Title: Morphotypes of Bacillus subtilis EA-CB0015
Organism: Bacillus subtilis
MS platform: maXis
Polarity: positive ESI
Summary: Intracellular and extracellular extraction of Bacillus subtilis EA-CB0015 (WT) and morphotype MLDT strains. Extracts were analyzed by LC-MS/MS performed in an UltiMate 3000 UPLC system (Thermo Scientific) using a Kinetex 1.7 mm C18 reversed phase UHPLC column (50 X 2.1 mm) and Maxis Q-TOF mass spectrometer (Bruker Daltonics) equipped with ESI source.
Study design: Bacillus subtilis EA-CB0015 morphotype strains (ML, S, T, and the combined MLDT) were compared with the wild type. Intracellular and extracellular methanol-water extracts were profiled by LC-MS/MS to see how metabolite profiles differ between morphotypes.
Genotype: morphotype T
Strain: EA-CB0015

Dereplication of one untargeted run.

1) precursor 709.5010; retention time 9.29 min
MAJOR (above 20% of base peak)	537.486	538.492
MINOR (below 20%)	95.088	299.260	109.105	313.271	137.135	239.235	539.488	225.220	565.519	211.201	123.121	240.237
Ion C37H74O10P+, likely [M+H]+ of C37H73O10P; structure open. Class: Glycerophospholipids. Estimated probability 0.95.
Peak formulas, by exact mass: 565.519: C36H69O4+ (CH5O6P lost); 537.486: C34H65O4+ (C3H9O6P lost); 299.260: C18H35O3+; 239.235: C16H31O+; 225.220: C15H29O+

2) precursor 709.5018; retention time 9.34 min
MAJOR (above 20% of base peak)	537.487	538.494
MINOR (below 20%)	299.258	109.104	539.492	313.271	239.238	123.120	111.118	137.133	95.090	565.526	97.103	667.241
Ion C37H74O10P+, likely [M+H]+ of C37H73O10P; structure open. Class: Glycerophospholipids. Estimated probability 0.95.
Peak formulas, by exact mass: 537.487: C34H65O4+ (C3H9O6P lost); 299.258: C18H35O3+; 239.238: C16H31O+; 137.133: C10H17+; 111.118: C8H15+

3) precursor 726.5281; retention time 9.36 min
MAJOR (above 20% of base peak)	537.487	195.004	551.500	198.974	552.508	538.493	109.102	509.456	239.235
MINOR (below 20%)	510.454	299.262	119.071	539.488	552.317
Lipid: PG 31:0 (C37H73O10P, [M+NH4]+). Sum composition; the individual chains are not resolved.
Peak formulas, by exact mass: 537.487: C34H65O4+ (C3H12NO6P lost); 510.454: C31H60NO4+; 509.456: C32H61O4+; 119.071: C5H11O3+; 109.102: C8H13+

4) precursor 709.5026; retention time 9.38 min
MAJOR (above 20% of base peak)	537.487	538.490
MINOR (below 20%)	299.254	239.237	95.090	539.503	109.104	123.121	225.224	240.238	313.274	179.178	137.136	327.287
Ion C37H74O10P+, likely [M+H]+ of C37H73O10P; structure open. Class: Glycerophospholipids. Estimated probability 0.94.
Peak formulas, by exact mass: 539.503: C34H67O4+ (C3H7O6P lost); 537.487: C34H65O4+ (C3H9O6P lost); 239.237: C16H31O+; 225.224: C15H29O+

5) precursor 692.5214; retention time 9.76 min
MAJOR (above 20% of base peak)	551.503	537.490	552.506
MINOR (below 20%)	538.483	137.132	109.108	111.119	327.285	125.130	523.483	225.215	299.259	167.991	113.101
Fragments are those of a phosphatidylethanolamine. Mass fits PE 32:0, C37H74NO8P, as [M+H]+. Only the total of carbons and double bonds is known.
Peak formulas, by exact mass: 551.503: C35H67O4+ (C2H8NO4P lost); 538.483: C33H64NO4+ (C4H11O4P lost); 537.490: C34H65O4+ (C3H10NO4P lost); 299.259: C18H35O3+; 137.132: C10H17+

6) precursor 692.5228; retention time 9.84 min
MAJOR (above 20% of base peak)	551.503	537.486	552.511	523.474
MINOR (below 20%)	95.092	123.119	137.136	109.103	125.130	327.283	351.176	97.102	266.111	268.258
[M+H]+ of PE 32:0, C37H74NO8P (rule-based lipid annotation). Only the total of carbons and double bonds is known.
Peak formulas, by exact mass: 551.503: C35H67O4+ (C2H8NO4P lost); 523.474: C33H63O4+ (C4H12NO4P lost); 109.103: C8H13+; 97.102: C7H13+

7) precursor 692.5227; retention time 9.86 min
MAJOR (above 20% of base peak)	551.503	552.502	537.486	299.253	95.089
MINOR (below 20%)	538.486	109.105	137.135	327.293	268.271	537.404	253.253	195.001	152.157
Fragments are those of a phosphatidylethanolamine. Mass fits PE 32:0, C37H74NO8P, as [M+H]+. Sum composition; the individual chains are not resolved.
Peak formulas, by exact mass: 552.502: C34H66NO4+ (C3H9O4P lost); 551.503: C35H67O4+ (C2H8NO4P lost); 538.486: C33H64NO4+ (C4H11O4P lost); 253.253: C17H33O+

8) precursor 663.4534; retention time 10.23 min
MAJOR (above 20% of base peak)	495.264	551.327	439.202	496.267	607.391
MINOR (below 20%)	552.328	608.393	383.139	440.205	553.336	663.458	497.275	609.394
Tris(2,4-di-tert-butylphenyl)phosphate, C42H63O4P, [M+H]+, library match (level 2). SMILES c1cc(C(C)(C)C)cc(C(C)(C)C)c1OP(=O)(Oc1ccc(C(C)(C)C)cc1C(C)(C)C)Oc1ccc(C(C)(C)C)cc1C(C)(C)C. Belongs to Organic phosphoric acids and derivatives.
Peak formulas, by exact mass: 663.458: precursor; 607.391: C38H56O4P+ (C4H8 lost); 551.327: C34H48O4P+ (C8H16 lost); 495.264: C30H40O4P+ (C12H24 lost); 439.202: C26H32O4P+; 383.139: C22H24O4P+

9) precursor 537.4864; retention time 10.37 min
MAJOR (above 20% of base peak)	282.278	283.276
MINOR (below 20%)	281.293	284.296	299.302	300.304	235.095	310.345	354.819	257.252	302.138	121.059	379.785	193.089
Unknown.

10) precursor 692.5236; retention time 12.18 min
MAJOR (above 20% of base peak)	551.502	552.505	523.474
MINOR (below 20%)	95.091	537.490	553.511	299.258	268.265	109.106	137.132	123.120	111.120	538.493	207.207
Level 3: PE 32:0 | C37H74NO8P | [M+H]+.
Peak formulas, by exact mass: 551.502: C35H67O4+ (C2H8NO4P lost); 537.490: C34H65O4+ (C3H10NO4P lost); 523.474: C33H63O4+ (C4H12NO4P lost); 299.258: C18H35O3+; 268.265: C17H34NO+; 137.132: C10H17+

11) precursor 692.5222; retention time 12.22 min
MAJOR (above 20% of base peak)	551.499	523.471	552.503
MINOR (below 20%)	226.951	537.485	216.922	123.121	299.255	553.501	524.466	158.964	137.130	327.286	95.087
[M+H]+ of PE 32:0, C37H74NO8P (rule-based lipid annotation). Only the total of carbons and double bonds is known.
Peak formulas, by exact mass: 524.466: C32H62NO4+ (C5H13O4P lost); 523.471: C33H63O4+ (C4H12NO4P lost); 95.087: C7H11+
